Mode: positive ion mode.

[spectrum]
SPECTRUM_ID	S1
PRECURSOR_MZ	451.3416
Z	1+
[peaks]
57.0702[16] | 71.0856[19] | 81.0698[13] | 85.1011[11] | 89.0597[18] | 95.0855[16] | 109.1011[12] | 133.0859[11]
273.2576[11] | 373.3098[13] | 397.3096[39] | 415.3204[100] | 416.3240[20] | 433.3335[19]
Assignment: Composition C27H47O5+; not identified further. Elutes at 456 s.
Peaks: 57.0702 C4H9+; 71.0856 C5H11+; 81.0698 C6H9+; 85.1011 C6H13+; 95.0855 C7H11+; 109.1011 C8H13+; 273.2576 C20H33+; 373.3098 C25H41O2+ (C2H6O3 lost); 397.3096 C27H41O2+ (3 H2O lost); 415.3204 C27H43O3+ (2 H2O lost)

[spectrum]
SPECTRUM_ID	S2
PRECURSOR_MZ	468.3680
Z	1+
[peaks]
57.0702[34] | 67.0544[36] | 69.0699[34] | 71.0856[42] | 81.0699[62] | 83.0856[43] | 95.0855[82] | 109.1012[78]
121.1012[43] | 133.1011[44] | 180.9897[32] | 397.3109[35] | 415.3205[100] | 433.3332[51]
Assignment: C27H50NO5+; most likely C27H46O5 as [M+NH4]+. No structure assigned. Elutes at 460 s.
Peaks: 57.0702 C4H9+; 67.0544 C5H7+; 69.0699 C5H9+; 71.0856 C5H11+; 81.0699 C6H9+; 83.0856 C6H11+; 95.0855 C7H11+; 109.1012 C8H13+; 121.1012 C9H13+; 133.1011 C10H13+; 397.3109 C27H41O2+ (H9NO3 lost); 415.3205 C27H43O3+ (2 H2O + NH3 lost)

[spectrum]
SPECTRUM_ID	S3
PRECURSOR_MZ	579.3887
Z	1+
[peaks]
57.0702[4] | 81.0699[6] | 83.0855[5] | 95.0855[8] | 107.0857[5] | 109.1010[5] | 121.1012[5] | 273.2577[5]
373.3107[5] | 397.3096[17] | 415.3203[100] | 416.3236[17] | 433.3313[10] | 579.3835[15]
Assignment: C33H55O8+; most likely C33H54O8 as [M+H]+. No structure assigned. Elutes at 476 s.
Peaks: 57.0702 C4H9+; 81.0699 C6H9+; 83.0855 C6H11+; 95.0855 C7H11+; 107.0857 C8H11+; 109.1010 C8H13+; 121.1012 C9H13+; 273.2577 C20H33+; 373.3107 C25H41O2+; 397.3096 C27H41O2+; 415.3203 C27H43O3+; 433.3313 C27H45O4+; 579.3835 C33H55O8+ (precursor)

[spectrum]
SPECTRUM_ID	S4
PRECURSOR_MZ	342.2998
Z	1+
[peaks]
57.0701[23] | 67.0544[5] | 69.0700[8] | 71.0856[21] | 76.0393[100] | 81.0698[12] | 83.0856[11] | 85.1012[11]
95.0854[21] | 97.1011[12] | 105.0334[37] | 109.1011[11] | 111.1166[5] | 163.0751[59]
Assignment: Composition C20H40NO3+; not identified further. Elutes at 489 s.
Candidates for C20H39NO3 [M+H]+, with the chance of each: 0.10 N-octadecanoyl-glycine, CCCCCCCCCCCCCCCCCC(=O)NCC(=O)O; 0.90 other
Peaks: 57.0701 C4H9+; 67.0544 C5H7+; 69.0700 C5H9+; 71.0856 C5H11+; 76.0393 C2H6NO2+; 81.0698 C6H9+; 83.0856 C6H11+; 85.1012 C6H13+; 95.0854 C7H11+; 97.1011 C7H13+; 105.0334 C7H5O+; 109.1011 C8H13+; 111.1166 C8H15+

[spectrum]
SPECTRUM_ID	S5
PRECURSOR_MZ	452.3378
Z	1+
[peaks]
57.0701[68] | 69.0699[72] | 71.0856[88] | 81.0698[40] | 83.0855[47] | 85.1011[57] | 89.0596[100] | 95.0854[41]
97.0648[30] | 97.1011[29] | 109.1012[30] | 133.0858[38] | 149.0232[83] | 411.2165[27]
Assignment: Composition C26H46NO5+; not identified further. Elutes at 492 s.
Peaks: 57.0701 C4H9+; 69.0699 C5H9+; 71.0856 C5H11+; 81.0698 C6H9+; 83.0855 C6H11+; 85.1011 C6H13+; 95.0854 C7H11+; 97.0648 C6H9O+; 97.1011 C7H13+; 109.1012 C8H13+; 149.0232 C8H5O3+

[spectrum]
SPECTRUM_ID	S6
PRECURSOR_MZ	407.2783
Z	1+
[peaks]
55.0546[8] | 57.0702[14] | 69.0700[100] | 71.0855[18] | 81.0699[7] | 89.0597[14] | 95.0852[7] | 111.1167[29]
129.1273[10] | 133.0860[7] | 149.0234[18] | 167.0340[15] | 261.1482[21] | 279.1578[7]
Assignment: C24H39O5+; most likely C24H38O5 as [M+H]+. No structure assigned. Elutes at 494 s.
Peaks: 55.0546 C4H7+; 57.0702 C4H9+; 69.0700 C5H9+; 71.0855 C5H11+; 81.0699 C6H9+; 95.0852 C7H11+; 111.1167 C8H15+; 129.1273 C8H17O+; 149.0234 C8H5O3+; 167.0340 C8H7O4+; 261.1482 C16H21O3+

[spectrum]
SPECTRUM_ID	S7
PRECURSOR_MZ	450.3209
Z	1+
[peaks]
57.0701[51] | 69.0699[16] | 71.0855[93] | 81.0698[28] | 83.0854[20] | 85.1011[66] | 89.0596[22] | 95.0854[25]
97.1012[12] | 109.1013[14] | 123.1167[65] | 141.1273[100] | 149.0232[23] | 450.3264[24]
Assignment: Composition C26H44NO5+; not identified further. Elutes at 498 s.
Peaks: 57.0701 C4H9+; 69.0699 C5H9+; 71.0855 C5H11+; 81.0698 C6H9+; 83.0854 C6H11+; 85.1011 C6H13+; 95.0854 C7H11+; 97.1012 C7H13+; 109.1013 C8H13+; 123.1167 C9H15+; 141.1273 C9H17O+; 149.0232 C8H5O3+; 450.3264 C26H44NO5+ (precursor)

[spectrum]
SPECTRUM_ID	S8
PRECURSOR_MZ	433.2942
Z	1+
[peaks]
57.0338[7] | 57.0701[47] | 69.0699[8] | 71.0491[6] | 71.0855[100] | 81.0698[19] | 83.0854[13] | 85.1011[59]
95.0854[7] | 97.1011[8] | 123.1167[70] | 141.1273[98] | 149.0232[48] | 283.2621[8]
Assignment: Composition C26H41O5+; not identified further. Elutes at 502 s.
Peaks: 57.0338 C3H5O+; 57.0701 C4H9+; 69.0699 C5H9+; 71.0491 C4H7O+; 71.0855 C5H11+; 81.0698 C6H9+; 83.0854 C6H11+; 85.1011 C6H13+; 95.0854 C7H11+; 97.1011 C7H13+; 123.1167 C9H15+; 141.1273 C9H17O+; 149.0232 C8H5O3+; 283.2621 C18H35O2+

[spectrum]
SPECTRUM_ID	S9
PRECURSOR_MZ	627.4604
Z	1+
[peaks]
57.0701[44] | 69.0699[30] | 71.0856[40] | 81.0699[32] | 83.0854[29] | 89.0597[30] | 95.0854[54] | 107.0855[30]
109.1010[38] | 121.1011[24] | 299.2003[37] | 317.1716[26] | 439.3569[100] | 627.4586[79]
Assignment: Composition C39H63O6+; not identified further. Elutes at 523 s.
Peaks: 57.0701 C4H9+; 69.0699 C5H9+; 71.0856 C5H11+; 81.0699 C6H9+; 83.0854 C6H11+; 95.0854 C7H11+; 107.0855 C8H11+; 109.1010 C8H13+; 121.1011 C9H13+; 299.2003 C20H27O2+; 439.3569 C30H47O2+; 627.4586 C39H63O6+ (precursor)

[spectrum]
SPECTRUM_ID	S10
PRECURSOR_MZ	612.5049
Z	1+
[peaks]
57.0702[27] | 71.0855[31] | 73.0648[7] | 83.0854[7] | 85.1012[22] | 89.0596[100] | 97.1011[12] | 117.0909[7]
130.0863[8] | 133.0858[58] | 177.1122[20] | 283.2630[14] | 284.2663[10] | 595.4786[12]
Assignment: C32H70NO9+; most likely C32H66O9 as [M+NH4]+. No structure assigned. Elutes at 525 s.
Candidates for C32H66O9 [M+NH4]+, with the chance of each: 0.43 CCCCCCCCCCCCCCCCOCCOCCOCCOCCOCCOCCOCCOCCO; 0.57 other
Peaks: 57.0702 C4H9+; 71.0855 C5H11+; 73.0648 C4H9O+; 83.0854 C6H11+; 85.1012 C6H13+; 97.1011 C7H13+; 117.0909 C6H13O2+; 283.2630 C18H35O2+; 595.4786 C32H67O9+ (NH3 lost)

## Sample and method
Source given for the study: built environment
Acquired on: Q Exactive
Study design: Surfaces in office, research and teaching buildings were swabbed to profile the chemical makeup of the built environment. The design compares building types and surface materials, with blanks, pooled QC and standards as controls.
Sample metadata: material: wood surface swab; extract: 50% ethanol; setting: research building; surface location: couch_Rarmrest; method: C18 positive ESI Q Exactive Plus
Study: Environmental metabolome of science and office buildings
